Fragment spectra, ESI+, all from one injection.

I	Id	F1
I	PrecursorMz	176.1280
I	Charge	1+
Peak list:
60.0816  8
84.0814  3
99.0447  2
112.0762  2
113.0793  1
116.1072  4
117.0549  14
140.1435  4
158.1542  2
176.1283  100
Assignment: The ion is C8H18NO3+. Retention 6.5 min. Collision energy 35.
Chance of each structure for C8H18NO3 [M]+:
  0.30 (4-carboxy-3-hydroxybutyl)-trimethylazanium, C[N+](C)(C)CCC(O)CC(=O)O
  0.70 none of these
Assigned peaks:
  60.0816 = C3H10N+
  84.0814 = C5H10N+
  99.0447 = C5H7O2+
  112.0762 = C6H10NO+
  116.1072 = C6H14NO+
  117.0549 = C5H9O3+
  176.1283 = C8H18NO3+ (precursor)

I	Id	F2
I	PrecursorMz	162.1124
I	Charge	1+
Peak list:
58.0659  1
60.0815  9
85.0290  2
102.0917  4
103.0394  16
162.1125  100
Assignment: The ion is C7H16NO3+. Retention 6.5 min. Collision energy 35.
Assigned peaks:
  58.0659 = C3H8N+
  60.0815 = C3H10N+
  85.0290 = C4H5O2+
  102.0917 = C5H12NO+
  103.0394 = C4H7O3+
  162.1125 = C7H16NO3+ (precursor)

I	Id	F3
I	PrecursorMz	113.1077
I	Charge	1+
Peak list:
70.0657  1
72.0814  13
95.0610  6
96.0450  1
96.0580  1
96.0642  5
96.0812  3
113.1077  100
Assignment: The ion is C6H13N2+. Retention 6.5 min. Collision energy 35.
Assigned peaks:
  70.0657 = C4H8N+
  72.0814 = C4H10N+
  96.0812 = C6H10N+
  113.1077 = C6H13N2+ (precursor)

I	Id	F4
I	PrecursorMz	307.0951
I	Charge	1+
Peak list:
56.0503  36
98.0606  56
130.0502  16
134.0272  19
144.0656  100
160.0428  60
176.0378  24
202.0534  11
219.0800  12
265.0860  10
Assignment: C11H19N2O6S+; most likely C11H18N2O6S as [M+H]+. No structure assigned. Likely class: Carboxylic acids and derivatives. Retention 6.5 min. Collision energy 35.
Chance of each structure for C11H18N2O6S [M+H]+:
  0.18 CC(=O)NC(CCSCC(NC(C)=O)C(=O)O)C(=O)O (in silico)
  0.82 none of these
Assigned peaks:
  56.0503 = C3H6N+
  98.0606 = C5H8NO+
  130.0502 = C5H8NO3+
  134.0272 = C4H8NO2S+
  144.0656 = C6H10NO3+
  160.0428 = C6H10NO2S+
  176.0378 = C6H10NO3S+
  202.0534 = C8H12NO3S+
  219.0800 = C8H15N2O3S+
  265.0860 = C9H17N2O5S+

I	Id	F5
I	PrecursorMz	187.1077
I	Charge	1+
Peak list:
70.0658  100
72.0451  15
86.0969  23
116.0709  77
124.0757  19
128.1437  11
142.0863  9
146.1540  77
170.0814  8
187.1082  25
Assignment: C8H15N2O3+; most likely C8H14N2O3 as [M+H]+. No structure assigned. Likely class: Carboxylic acids and derivatives. Retention 6.5 min. Collision energy 35.
Chance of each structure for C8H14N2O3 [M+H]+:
  0.33 Alanyl-proline, CC(N)C(=O)N1CCCC1C(=O)O
  0.04 1-(3-aminopropanoyl)pyrrolidine-2-carboxylic acid, NCCC(=O)N1CCCC1C(=O)O
  0.63 none of these
Assigned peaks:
  70.0658 = C4H8N+
  72.0451 = C3H6NO+
  86.0969 = C5H12N+
  116.0709 = C5H10NO2+
  124.0757 = C7H10NO+
  142.0863 = C7H12NO2+
  170.0814 = C8H12NO3+
  187.1082 = C8H15N2O3+ (precursor)

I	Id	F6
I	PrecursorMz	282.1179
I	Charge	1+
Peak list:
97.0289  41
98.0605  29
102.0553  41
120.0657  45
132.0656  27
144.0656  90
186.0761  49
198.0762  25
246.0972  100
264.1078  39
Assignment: C10H20NO8+; most likely C10H19NO8 as [M+H]+. No structure assigned. Retention 6.6 min. Collision energy 35.
Chance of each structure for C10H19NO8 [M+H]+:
  0.09 CC(O)C(NCC1(O)OCC(O)C(O)C1O)C(=O)O
  0.06 CC(O)C(NCC(=O)C(O)C(O)C(O)CO)C(=O)O
  0.06 CC(O)C(NC(C=O)C(O)C(O)C(O)CO)C(=O)O (in silico)
  0.04 N-(1-Deoxy-1-fructosyl)threonine, CC(O)C(NCC1(O)OC(CO)C(O)C1O)C(=O)O
  0.75 none of these
Assigned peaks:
  97.0289 = C5H5O2+
  98.0605 = C5H8NO+
  102.0553 = C4H8NO2+
  120.0657 = C4H10NO3+
  132.0656 = C5H10NO3+
  144.0656 = C6H10NO3+
  186.0761 = C8H12NO4+
  198.0762 = C9H12NO4+
  246.0972 = C10H16NO6+
  264.1078 = C10H18NO7+

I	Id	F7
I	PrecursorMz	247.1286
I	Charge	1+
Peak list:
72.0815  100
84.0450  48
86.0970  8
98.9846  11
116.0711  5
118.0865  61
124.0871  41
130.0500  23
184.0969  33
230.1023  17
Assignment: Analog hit: gamma-Glutamylleucine | CC(C)CC(N=C(O)CCC(N)C(=O)O)C(=O)O | [M+H]+ | delta -14.0157 | -CH2. (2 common, 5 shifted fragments) That gives C10H18N2O5 ([M+H]+). Reads as one CH2 fewer (demethylated form or lower homolog). The scaffold is a hypothesis. Retention 6.4 min. Collision energy 35.
Assigned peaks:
  72.0815 = C4H10N+
  84.0450 = C4H6NO+
  86.0970 = C5H12N+
  118.0865 = C5H12NO2+
  130.0500 = C5H8NO3+
  184.0969 = C9H14NO3+
  230.1023 = C10H16NO5+

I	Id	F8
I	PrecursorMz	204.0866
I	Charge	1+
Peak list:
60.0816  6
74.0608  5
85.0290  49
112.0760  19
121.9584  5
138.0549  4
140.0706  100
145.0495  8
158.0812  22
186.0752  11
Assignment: The ion is C8H14NO5+. Likely class: Carboxylic acids and derivatives. Retention 6.5 min. Collision energy 35.
Assigned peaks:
  60.0816 = C3H10N+
  74.0608 = C3H8NO+
  85.0290 = C4H5O2+
  112.0760 = C6H10NO+
  140.0706 = C7H10NO2+
  145.0495 = C6H9O4+
  158.0812 = C7H12NO3+
  186.0752 = C8H12NO4+
